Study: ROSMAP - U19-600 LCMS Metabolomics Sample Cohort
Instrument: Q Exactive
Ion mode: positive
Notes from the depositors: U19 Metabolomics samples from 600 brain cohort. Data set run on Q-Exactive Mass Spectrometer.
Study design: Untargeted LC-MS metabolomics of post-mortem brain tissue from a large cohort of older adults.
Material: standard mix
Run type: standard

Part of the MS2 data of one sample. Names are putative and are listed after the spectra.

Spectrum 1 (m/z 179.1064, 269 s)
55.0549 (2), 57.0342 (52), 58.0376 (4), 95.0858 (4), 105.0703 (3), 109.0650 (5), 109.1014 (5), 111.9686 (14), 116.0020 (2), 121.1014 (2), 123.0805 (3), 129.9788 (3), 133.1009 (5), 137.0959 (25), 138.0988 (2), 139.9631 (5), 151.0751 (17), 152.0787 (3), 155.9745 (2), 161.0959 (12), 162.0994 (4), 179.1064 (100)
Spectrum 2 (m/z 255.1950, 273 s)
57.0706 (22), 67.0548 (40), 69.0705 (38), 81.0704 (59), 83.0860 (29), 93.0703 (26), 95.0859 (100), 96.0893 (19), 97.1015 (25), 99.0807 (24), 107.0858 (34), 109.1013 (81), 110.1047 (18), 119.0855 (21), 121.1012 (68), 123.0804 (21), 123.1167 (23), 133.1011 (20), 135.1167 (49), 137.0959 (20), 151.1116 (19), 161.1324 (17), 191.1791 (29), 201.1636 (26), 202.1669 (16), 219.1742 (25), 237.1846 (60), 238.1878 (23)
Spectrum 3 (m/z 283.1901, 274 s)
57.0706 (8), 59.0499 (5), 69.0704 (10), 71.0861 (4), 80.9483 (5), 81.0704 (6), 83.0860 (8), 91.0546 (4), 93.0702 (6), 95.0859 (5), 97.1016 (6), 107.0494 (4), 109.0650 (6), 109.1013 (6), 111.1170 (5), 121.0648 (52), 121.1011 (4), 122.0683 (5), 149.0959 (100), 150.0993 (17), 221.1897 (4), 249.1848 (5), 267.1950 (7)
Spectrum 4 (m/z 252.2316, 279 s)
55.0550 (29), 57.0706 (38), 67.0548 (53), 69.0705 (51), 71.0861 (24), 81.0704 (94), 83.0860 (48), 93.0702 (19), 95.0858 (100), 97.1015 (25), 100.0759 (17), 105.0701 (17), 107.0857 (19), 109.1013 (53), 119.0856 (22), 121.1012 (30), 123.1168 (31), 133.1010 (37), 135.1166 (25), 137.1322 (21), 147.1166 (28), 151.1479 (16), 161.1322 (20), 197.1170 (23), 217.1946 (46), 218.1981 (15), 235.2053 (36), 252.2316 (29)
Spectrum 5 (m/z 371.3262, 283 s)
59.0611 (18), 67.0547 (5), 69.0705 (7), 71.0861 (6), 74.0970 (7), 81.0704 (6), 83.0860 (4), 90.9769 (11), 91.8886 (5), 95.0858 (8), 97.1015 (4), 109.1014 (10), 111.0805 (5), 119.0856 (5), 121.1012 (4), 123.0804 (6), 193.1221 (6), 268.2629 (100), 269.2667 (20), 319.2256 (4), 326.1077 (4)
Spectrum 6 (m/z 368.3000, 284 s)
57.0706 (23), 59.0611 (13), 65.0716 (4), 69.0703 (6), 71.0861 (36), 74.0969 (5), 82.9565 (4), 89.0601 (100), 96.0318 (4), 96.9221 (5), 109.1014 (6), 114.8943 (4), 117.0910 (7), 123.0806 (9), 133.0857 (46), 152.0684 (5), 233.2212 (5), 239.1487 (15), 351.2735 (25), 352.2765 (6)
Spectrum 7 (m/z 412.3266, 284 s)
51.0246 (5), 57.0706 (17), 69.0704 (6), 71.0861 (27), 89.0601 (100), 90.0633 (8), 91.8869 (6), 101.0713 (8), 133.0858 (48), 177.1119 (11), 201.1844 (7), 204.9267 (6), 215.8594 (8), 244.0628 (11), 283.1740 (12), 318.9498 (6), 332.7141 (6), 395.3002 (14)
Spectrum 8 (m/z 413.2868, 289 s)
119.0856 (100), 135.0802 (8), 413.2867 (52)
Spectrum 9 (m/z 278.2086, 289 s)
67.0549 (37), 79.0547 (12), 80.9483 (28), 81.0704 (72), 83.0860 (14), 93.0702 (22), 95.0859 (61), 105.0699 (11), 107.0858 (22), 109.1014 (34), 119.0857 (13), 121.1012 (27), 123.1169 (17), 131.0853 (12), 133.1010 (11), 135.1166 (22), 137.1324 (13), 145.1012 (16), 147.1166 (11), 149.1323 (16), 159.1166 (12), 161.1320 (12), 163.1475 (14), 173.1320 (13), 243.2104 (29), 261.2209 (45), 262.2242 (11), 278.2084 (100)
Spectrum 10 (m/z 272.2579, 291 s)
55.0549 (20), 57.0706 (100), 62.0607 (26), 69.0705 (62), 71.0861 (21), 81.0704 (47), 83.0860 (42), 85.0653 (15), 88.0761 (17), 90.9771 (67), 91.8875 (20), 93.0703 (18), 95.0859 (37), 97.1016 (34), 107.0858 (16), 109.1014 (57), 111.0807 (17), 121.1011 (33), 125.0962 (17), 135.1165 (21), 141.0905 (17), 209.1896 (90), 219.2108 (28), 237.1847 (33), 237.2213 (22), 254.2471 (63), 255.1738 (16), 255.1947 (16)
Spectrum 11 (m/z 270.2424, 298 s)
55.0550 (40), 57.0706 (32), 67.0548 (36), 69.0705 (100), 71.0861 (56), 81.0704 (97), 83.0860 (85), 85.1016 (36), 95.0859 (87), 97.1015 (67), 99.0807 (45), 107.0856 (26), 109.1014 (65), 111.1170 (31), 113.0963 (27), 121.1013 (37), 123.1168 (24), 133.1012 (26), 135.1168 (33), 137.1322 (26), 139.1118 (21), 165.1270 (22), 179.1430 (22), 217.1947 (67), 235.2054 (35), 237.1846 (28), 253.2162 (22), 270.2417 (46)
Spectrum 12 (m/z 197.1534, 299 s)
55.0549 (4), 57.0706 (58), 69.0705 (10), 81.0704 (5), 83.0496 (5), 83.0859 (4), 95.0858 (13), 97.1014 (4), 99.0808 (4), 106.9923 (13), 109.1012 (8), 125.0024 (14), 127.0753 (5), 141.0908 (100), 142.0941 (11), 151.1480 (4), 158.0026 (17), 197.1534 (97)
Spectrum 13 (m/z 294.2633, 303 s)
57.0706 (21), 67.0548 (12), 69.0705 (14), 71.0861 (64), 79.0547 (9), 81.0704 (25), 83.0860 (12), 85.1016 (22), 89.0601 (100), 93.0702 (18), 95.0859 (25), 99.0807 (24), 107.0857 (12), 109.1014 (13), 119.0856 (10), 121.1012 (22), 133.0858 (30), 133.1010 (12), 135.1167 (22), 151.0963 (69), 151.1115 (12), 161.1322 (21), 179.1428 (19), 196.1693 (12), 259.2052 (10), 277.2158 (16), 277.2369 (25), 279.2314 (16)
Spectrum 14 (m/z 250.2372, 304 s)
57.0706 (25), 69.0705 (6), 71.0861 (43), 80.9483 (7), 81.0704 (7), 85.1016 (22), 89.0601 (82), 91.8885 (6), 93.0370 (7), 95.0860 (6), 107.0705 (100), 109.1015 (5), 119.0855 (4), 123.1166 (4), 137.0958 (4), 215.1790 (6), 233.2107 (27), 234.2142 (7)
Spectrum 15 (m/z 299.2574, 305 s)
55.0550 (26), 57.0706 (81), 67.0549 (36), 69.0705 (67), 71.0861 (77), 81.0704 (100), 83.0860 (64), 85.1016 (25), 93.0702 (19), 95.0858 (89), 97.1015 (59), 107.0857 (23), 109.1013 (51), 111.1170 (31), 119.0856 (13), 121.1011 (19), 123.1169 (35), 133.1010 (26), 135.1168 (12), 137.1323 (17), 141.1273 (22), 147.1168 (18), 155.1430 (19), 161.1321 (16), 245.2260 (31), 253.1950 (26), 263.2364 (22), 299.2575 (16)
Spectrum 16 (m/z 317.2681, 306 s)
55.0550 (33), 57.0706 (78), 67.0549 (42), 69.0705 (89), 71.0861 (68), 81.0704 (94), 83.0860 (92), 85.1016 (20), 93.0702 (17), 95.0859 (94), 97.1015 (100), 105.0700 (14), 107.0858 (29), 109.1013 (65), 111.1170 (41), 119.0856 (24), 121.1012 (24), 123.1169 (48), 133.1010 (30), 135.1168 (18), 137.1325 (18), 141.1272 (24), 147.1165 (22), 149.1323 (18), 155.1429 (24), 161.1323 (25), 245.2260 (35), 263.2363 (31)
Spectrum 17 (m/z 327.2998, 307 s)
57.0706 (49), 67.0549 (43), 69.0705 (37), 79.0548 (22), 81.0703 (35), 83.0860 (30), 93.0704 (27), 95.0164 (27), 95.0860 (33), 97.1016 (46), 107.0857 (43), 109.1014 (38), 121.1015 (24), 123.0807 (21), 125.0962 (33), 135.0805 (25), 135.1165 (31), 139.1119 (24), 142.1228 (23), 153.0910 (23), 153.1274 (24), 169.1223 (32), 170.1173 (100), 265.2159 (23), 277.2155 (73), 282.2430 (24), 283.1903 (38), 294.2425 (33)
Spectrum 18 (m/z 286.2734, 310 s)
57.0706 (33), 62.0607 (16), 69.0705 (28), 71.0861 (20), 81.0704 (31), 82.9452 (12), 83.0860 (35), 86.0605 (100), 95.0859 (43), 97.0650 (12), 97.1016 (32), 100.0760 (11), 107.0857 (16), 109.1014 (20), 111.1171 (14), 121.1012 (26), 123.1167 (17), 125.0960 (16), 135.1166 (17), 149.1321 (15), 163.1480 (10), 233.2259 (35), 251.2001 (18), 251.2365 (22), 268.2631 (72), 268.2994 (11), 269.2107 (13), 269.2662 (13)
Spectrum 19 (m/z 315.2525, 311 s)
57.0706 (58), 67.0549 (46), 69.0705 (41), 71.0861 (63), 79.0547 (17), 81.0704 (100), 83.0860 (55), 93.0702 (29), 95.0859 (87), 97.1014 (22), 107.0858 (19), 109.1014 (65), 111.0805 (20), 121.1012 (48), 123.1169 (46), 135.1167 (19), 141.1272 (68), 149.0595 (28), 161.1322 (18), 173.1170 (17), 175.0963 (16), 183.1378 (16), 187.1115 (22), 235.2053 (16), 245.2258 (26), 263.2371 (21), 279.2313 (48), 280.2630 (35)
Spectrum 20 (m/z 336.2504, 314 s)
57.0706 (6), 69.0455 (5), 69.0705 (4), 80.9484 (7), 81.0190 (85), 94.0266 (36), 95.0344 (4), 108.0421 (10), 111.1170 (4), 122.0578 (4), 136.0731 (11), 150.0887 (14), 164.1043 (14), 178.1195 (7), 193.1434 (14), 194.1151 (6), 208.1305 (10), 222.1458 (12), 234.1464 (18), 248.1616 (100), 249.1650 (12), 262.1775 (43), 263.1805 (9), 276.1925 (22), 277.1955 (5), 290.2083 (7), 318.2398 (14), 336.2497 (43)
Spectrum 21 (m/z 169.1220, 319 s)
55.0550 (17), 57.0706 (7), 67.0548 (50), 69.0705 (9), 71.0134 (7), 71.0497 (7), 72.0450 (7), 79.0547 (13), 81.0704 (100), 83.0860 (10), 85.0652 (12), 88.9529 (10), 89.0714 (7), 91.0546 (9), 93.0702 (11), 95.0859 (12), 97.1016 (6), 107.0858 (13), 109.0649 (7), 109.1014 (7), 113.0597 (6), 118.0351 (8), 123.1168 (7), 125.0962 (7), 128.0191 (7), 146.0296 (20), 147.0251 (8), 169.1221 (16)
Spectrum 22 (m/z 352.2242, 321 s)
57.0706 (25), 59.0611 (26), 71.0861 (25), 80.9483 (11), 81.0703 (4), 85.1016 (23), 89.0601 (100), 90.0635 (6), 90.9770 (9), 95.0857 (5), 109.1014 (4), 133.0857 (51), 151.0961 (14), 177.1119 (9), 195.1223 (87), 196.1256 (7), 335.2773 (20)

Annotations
1 (179.1064): C11H15O2+; most likely C11H14O2 as [M+H]+. No structure assigned.
Assigned peaks: 179.1064 = precursor; 161.0959 = C11H13O+ loss of H2O; 151.0751 = C9H11O2+ loss of C2H4; 137.0959 = C9H13O+ loss of C2H2O; 133.1009 = C10H13+ loss of CH2O2; 123.0805 = C8H11O+ loss of C3H4O; 121.1014 = C9H13+ loss of C2H2O2; 109.1014 = C8H13+ loss of C3H2O2; 109.0650 = C7H9O+ loss of C4H6O; 105.0703 = C8H9+ loss of C3H6O2; 95.0858 = C7H11+ loss of C4H4O2; 57.0342 = C3H5O+; 55.0549 = C4H7+
2 (255.1950): Level 3: related to the [M+H]+ ion of 1-methyl-4-(6-methylhept-5-en-2-yl)-2,3-dioxabicyclo[2.2.2]oct-5-ene, CC(C)=CCCC(C)C12C=CC(C)(CC1)OO2, with +H2O (+18.0106 Da). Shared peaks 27, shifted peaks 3. Ion formula C15H27O3+. Treat the relationship as a lead only.
Assigned peaks: 237.1846 = C15H25O2+ loss of H2O; 219.1742 = C15H23O+ loss of 2 H2O; 201.1636 = C15H21+ loss of 3 H2O; 191.1791 = C14H23+ loss of CH2O2 + H2O; 161.1324 = C12H17+ loss of C3H10O3; 151.1116 = C10H15O+; 137.0959 = C9H13O+; 135.1167 = C10H15+; 133.1011 = C10H13+; 123.1167 = C9H15+; 123.0804 = C8H11O+; 121.1012 = C9H13+; 119.0855 = C9H11+; 109.1013 = C8H13+; 107.0858 = C8H11+; 99.0807 = C6H11O+; 97.1015 = C7H13+; 95.0859 = C7H11+; 93.0703 = C7H9+; 83.0860 = C6H11+; 81.0704 = C6H9+; 69.0705 = C5H9+; 67.0548 = C5H7+; 57.0706 = C4H9+
3 (283.1901): C16H27O4+; most likely C16H26O4 as [M+H]+. No structure assigned.
Assigned peaks: 221.1897 = C15H25O+ loss of CH2O3; 149.0959 = C10H13O+; 121.1011 = C9H13+; 121.0648 = C8H9O+; 111.1170 = C8H15+; 109.1013 = C8H13+; 109.0650 = C7H9O+; 107.0494 = C7H7O+; 97.1016 = C7H13+; 95.0859 = C7H11+; 93.0702 = C7H9+; 91.0546 = C7H7+; 83.0860 = C6H11+; 81.0704 = C6H9+; 71.0861 = C5H11+; 69.0704 = C5H9+; 59.0499 = C3H7O+; 57.0706 = C4H9+
4 (252.2316): The ion is C16H30NO+. Likely class: Fatty Acyls.
Assigned peaks: 252.2316 = precursor; 235.2053 = C16H27O+ loss of NH3; 217.1946 = C16H25+ loss of H2O + NH3; 151.1479 = C11H19+; 137.1322 = C10H17+; 135.1166 = C10H15+; 133.1010 = C10H13+; 123.1168 = C9H15+; 121.1012 = C9H13+; 119.0856 = C9H11+; 109.1013 = C8H13+; 107.0857 = C8H11+; 105.0701 = C8H9+; 100.0759 = C5H10NO+; 97.1015 = C7H13+; 95.0858 = C7H11+; 93.0702 = C7H9+; 83.0860 = C6H11+; 81.0704 = C6H9+; 71.0861 = C5H11+; 69.0705 = C5H9+; 67.0548 = C5H7+; 57.0706 = C4H9+; 55.0550 = C4H7+
5 (371.3262): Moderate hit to Myristamidopropyl betaine, CCCCCCCCCCCCCC(=O)NCCC[N+](C)(C)CC(=O)O; C21H43N2O3 as [M]+. The formula is firmer than the structure. The spectrum does not place double bonds or branches.
Assigned peaks: 268.2629 = C17H34NO+; 109.1014 = C8H13+; 95.0858 = C7H11+; 83.0860 = C6H11+; 81.0704 = C6H9+; 71.0861 = C5H11+; 69.0705 = C5H9+; 67.0547 = C5H7+
6 (368.3000): C18H42NO6+; most likely C18H38O6 as [M+NH4]+. No structure assigned. Likely class: Organooxygen compounds.
Ranked candidates for C18H38O6 [M+NH4]+: 29% 3,6,9,12,15-Pentaoxatricosan-1-ol, CCCCCCCCOCCOCCOCCOCCOCCO; 11% CCC(C)CCCCOCCOCCOCCOCCOCCO; 60% none of these
Assigned peaks: 351.2735 = C18H39O6+ loss of NH3; 239.1487 = C10H23O6+; 133.0857 = C6H13O3+; 123.0806 = C8H11O+; 117.0910 = C6H13O2+; 109.1014 = C8H13+; 89.0601 = C4H9O2+; 71.0861 = C5H11+; 69.0703 = C5H9+; 57.0706 = C4H9+
7 (412.3266): C20H46NO7+; most likely C20H42O7 as [M+NH4]+. No structure assigned. Likely class: Organooxygen compounds.
Ranked candidates for C20H42O7 [M+NH4]+: 47% CCCCCCCCOCCOCCOCCOCCOCCOCCO; 4% CCCCC(CC)COCCOCCOCCOCCOCCOCCO; 49% none of these
Assigned peaks: 395.3002 = C20H43O7+ loss of NH3; 201.1844 = C12H25O2+; 177.1119 = C8H17O4+; 133.0858 = C6H13O3+; 89.0601 = C4H9O2+; 71.0861 = C5H11+; 69.0704 = C5H9+; 57.0706 = C4H9+
8 (413.2868): C21H42NaO6+; most likely C21H42O6 as [M+Na]+. No structure assigned. This ion alone may not settle the call.
Assigned peaks: 413.2867 = precursor; 135.0802 = C9H11O+; 119.0856 = C9H11+
9 (278.2086): The ion is C15H29NNaO2+. This ion alone may not settle the call.
Assigned peaks: 278.2084 = precursor; 173.1320 = C13H17+; 163.1475 = C12H19+; 161.1320 = C12H17+; 159.1166 = C12H15+; 149.1323 = C11H17+; 147.1166 = C11H15+; 145.1012 = C11H13+; 137.1324 = C10H17+; 135.1166 = C10H15+; 133.1010 = C10H13+; 131.0853 = C10H11+; 123.1169 = C9H15+; 121.1012 = C9H13+; 119.0857 = C9H11+; 109.1014 = C8H13+; 107.0858 = C8H11+; 105.0699 = C8H9+; 95.0859 = C7H11+; 93.0702 = C7H9+; 83.0860 = C6H11+; 81.0704 = C6H9+; 79.0547 = C6H7+; 67.0549 = C5H7+
10 (272.2579): The ion is C16H34NO2+.
Assigned peaks: 237.2213 = C16H29O+ loss of H2O + NH3; 219.2108 = C16H27+ loss of 2 H2O + NH3; 209.1896 = C14H25O+ loss of C2H9NO; 141.0905 = C8H13O2+; 135.1165 = C10H15+; 125.0962 = C8H13O+; 121.1011 = C9H13+; 111.0807 = C7H11O+; 109.1014 = C8H13+; 107.0858 = C8H11+; 97.1016 = C7H13+; 95.0859 = C7H11+; 93.0703 = C7H9+; 85.0653 = C5H9O+; 83.0860 = C6H11+; 81.0704 = C6H9+; 71.0861 = C5H11+; 69.0705 = C5H9+; 57.0706 = C4H9+; 55.0549 = C4H7+
11 (270.2424): The ion is C16H32NO2+.
Assigned peaks: 270.2417 = precursor; 253.2162 = C16H29O2+ loss of NH3; 235.2054 = C16H27O+ loss of H2O + NH3; 217.1947 = C16H25+ loss of 2 H2O + NH3; 139.1118 = C9H15O+; 137.1322 = C10H17+; 135.1168 = C10H15+; 133.1012 = C10H13+; 123.1168 = C9H15+; 121.1013 = C9H13+; 113.0963 = C7H13O+; 111.1170 = C8H15+; 109.1014 = C8H13+; 107.0856 = C8H11+; 99.0807 = C6H11O+; 97.1015 = C7H13+; 95.0859 = C7H11+; 85.1016 = C6H13+; 83.0860 = C6H11+; 81.0704 = C6H9+; 71.0861 = C5H11+; 69.0705 = C5H9+; 67.0548 = C5H7+; 57.0706 = C4H9+; 55.0550 = C4H7+
12 (197.1534): C12H21O2+; most likely C12H20O2 as [M+H]+. No structure assigned.
Assigned peaks: 197.1534 = precursor; 151.1480 = C11H19+ loss of CH2O2; 141.0908 = C8H13O2+ loss of C4H8; 127.0753 = C7H11O2+ loss of C5H10; 109.1012 = C8H13+ loss of C4H8O2; 99.0808 = C6H11O+ loss of C6H10O; 97.1014 = C7H13+; 95.0858 = C7H11+; 83.0859 = C6H11+; 83.0496 = C5H7O+; 81.0704 = C6H9+; 69.0705 = C5H9+; 57.0706 = C4H9+; 55.0549 = C4H7+
13 (294.2633): C15H36NO4+; most likely C15H32O4 as [M+NH4]+. No structure assigned.
Ranked candidates for C15H32O4 [M+NH4]+: 22% 2-[2-(2-nonoxyethoxy)ethoxy]ethanol, CCCCCCCCCOCCOCCOCCO; 4% 2-[2-[2-(6-methyloctoxy)ethoxy]ethoxy]ethanol, CCC(C)CCCCCOCCOCCOCCO; 74% none of these
Assigned peaks: 277.2369 = C15H33O4+ loss of NH3; 196.1693 = C12H22NO+ loss of C3H14O3; 161.1322 = C12H17+; 151.1115 = C10H15O+; 151.0963 = C6H15O4+; 135.1167 = C10H15+; 133.1010 = C10H13+; 121.1012 = C9H13+; 119.0856 = C9H11+; 109.1014 = C8H13+; 107.0857 = C8H11+; 99.0807 = C6H11O+; 95.0859 = C7H11+; 93.0702 = C7H9+; 85.1016 = C6H13+; 83.0860 = C6H11+; 81.0704 = C6H9+; 79.0547 = C6H7+; 71.0861 = C5H11+; 69.0705 = C5H9+; 67.0548 = C5H7+; 57.0706 = C4H9+
14 (250.2372): C13H32NO3+; most likely C13H28O3 as [M+NH4]+. No structure assigned. Likely class: Organooxygen compounds.
Ranked candidates for C13H28O3 [M+NH4]+: 41% 2-(2-nonoxyethoxy)ethanol, CCCCCCCCCOCCOCCO; 9% 2-[2-(7-methyloctoxy)ethoxy]ethanol, CC(C)CCCCCCOCCOCCO; 4% 2-[2-(6-methyloctoxy)ethoxy]ethanol, CCC(C)CCCCCOCCOCCO; 46% none of these
Assigned peaks: 233.2107 = C13H29O3+ loss of NH3; 123.1166 = C9H15+; 109.1015 = C8H13+; 107.0705 = C4H11O3+; 95.0860 = C7H11+; 85.1016 = C6H13+; 81.0704 = C6H9+; 71.0861 = C5H11+; 69.0705 = C5H9+; 57.0706 = C4H9+
15 (299.2574): C18H35O3+; most likely C18H34O3 as [M+H]+. No structure assigned. Likely class: Fatty Acyls.
Ranked candidates for C18H34O3 [M+H]+: 46% 9-Oxooctadecanoic acid, CCCCCCCCCC(=O)CCCCCCCC(=O)O; 5% 10-Oxooctadecanoic acid, CCCCCCCCC(=O)CCCCCCCCC(=O)O; 4% FA 18:1+1O, CCCCCCCCC1OC1CCCCCCCC(=O)O; 45% none of these
Assigned peaks: 299.2575 = precursor; 263.2364 = C18H31O+ loss of 2 H2O; 245.2260 = C18H29+ loss of 3 H2O; 161.1321 = C12H17+; 155.1430 = C10H19O+; 147.1168 = C11H15+; 141.1273 = C9H17O+; 137.1323 = C10H17+; 135.1168 = C10H15+; 133.1010 = C10H13+; 123.1169 = C9H15+; 121.1011 = C9H13+; 119.0856 = C9H11+; 111.1170 = C8H15+; 109.1013 = C8H13+; 107.0857 = C8H11+; 97.1015 = C7H13+; 95.0858 = C7H11+; 93.0702 = C7H9+; 85.1016 = C6H13+; 83.0860 = C6H11+; 81.0704 = C6H9+; 71.0861 = C5H11+; 69.0705 = C5H9+; 67.0549 = C5H7+; 57.0706 = C4H9+; 55.0550 = C4H7+
16 (317.2681): Tentative: 9,10-Dihydroxystearic acid (C18H36O4, [M+H]+), CCCCCCCCC(O)C(O)CCCCCCCC(=O)O, or a close isomer. Shorthand FA 18:0;O2. The spectrum does not place double bonds or branches. Belongs to Fatty Acyls.
Assigned peaks: 263.2363 = C18H31O+ loss of 3 H2O; 109.1013 = C8H13+; 97.1015 = C7H13+; 95.0859 = C7H11+; 83.0860 = C6H11+; 81.0704 = C6H9+; 71.0861 = C5H11+; 69.0705 = C5H9+; 67.0549 = C5H7+; 57.0706 = C4H9+; 55.0550 = C4H7+
17 (327.2998): The ion is C19H39N2O2+. This ion alone may not settle the call.
Assigned peaks: 282.2430 = C17H32NO2+ loss of C2H7N; 170.1173 = C9H16NO2+; 169.1223 = C10H17O2+; 153.1274 = C10H17O+; 153.0910 = C9H13O2+; 142.1228 = C8H16NO+; 139.1119 = C9H15O+; 135.1165 = C10H15+; 135.0805 = C9H11O+; 125.0962 = C8H13O+; 123.0807 = C8H11O+; 121.1015 = C9H13+; 109.1014 = C8H13+; 107.0857 = C8H11+; 97.1016 = C7H13+; 95.0860 = C7H11+; 93.0704 = C7H9+; 83.0860 = C6H11+; 81.0703 = C6H9+; 79.0548 = C6H7+; 69.0705 = C5H9+; 67.0549 = C5H7+; 57.0706 = C4H9+
18 (286.2734): The ion is C17H36NO2+.
Assigned peaks: 268.2631 = C17H34NO+ loss of H2O; 251.2365 = C17H31O+ loss of H2O + NH3; 233.2259 = C17H29+ loss of 2 H2O + NH3; 149.1321 = C11H17+; 135.1166 = C10H15+; 125.0960 = C8H13O+; 123.1167 = C9H15+; 121.1012 = C9H13+; 111.1171 = C8H15+; 109.1014 = C8H13+; 107.0857 = C8H11+; 97.1016 = C7H13+; 97.0650 = C6H9O+; 95.0859 = C7H11+; 83.0860 = C6H11+; 81.0704 = C6H9+; 71.0861 = C5H11+; 69.0705 = C5H9+; 57.0706 = C4H9+
19 (315.2525): C18H35O4+; most likely C18H34O4 as [M+H]+. No structure assigned.
Assigned peaks: 279.2313 = C18H31O2+ loss of 2 H2O; 235.2053 = C16H27O+ loss of C2H8O3; 183.1378 = C11H19O2+; 175.0963 = C8H15O4+; 173.1170 = C9H17O3+; 161.1322 = C12H17+; 141.1272 = C9H17O+; 135.1167 = C10H15+; 123.1169 = C9H15+; 121.1012 = C9H13+; 111.0805 = C7H11O+; 109.1014 = C8H13+; 107.0858 = C8H11+; 97.1014 = C7H13+; 95.0859 = C7H11+; 93.0702 = C7H9+; 83.0860 = C6H11+; 81.0704 = C6H9+; 79.0547 = C6H7+; 71.0861 = C5H11+; 69.0705 = C5H9+; 67.0549 = C5H7+; 57.0706 = C4H9+
20 (336.2504): C18H35NNaO3+; most likely C18H35NO3 as [M+Na]+. No structure assigned.
Assigned peaks: 336.2497 = precursor; 318.2398 = C18H33NNaO2+ loss of H2O; 262.1775 = C14H25NNaO2+ loss of C4H10O; 248.1616 = C13H23NNaO2+ loss of C5H12O; 234.1464 = C12H21NNaO2+; 222.1458 = C11H21NNaO2+; 208.1305 = C10H19NNaO2+; 194.1151 = C9H17NNaO2+; 178.1195 = C9H17NNaO+; 164.1043 = C8H15NNaO+; 150.0887 = C7H13NNaO+; 136.0731 = C6H11NNaO+; 122.0578 = C5H9NNaO+; 111.1170 = C8H15+; 108.0421 = C4H7NNaO+; 94.0266 = C3H5NNaO+; 69.0705 = C5H9+; 57.0706 = C4H9+
21 (169.1220): The ion is C10H17O2+.
Assigned peaks: 169.1221 = precursor; 125.0962 = C8H13O+ loss of C2H4O; 123.1168 = C9H15+ loss of CH2O2; 113.0597 = C6H9O2+ loss of C4H8; 109.1014 = C8H13+ loss of C2H4O2; 109.0649 = C7H9O+ loss of C3H8O; 107.0858 = C8H11+ loss of C2H6O2; 97.1016 = C7H13+ loss of C3H4O2; 95.0859 = C7H11+ loss of C3H6O2; 93.0702 = C7H9+ loss of C3H8O2; 91.0546 = C7H7+ loss of C3H10O2; 85.0652 = C5H9O+ loss of C5H8O; 83.0860 = C6H11+ loss of C4H6O2; 81.0704 = C6H9+ loss of C4H8O2; 79.0547 = C6H7+ loss of C4H10O2; 71.0497 = C4H7O+ loss of C6H10O; 71.0134 = C3H3O2+ loss of C7H14; 69.0705 = C5H9+; 67.0548 = C5H7+; 57.0706 = C4H9+; 55.0550 = C4H7+
22 (352.2242): The ion is C18H35KNO3+. This ion alone may not settle the call.
Assigned peaks: 109.1014 = C8H13+; 95.0857 = C7H11+; 85.1016 = C6H13+; 81.0703 = C6H9+; 71.0861 = C5H11+; 57.0706 = C4H9+
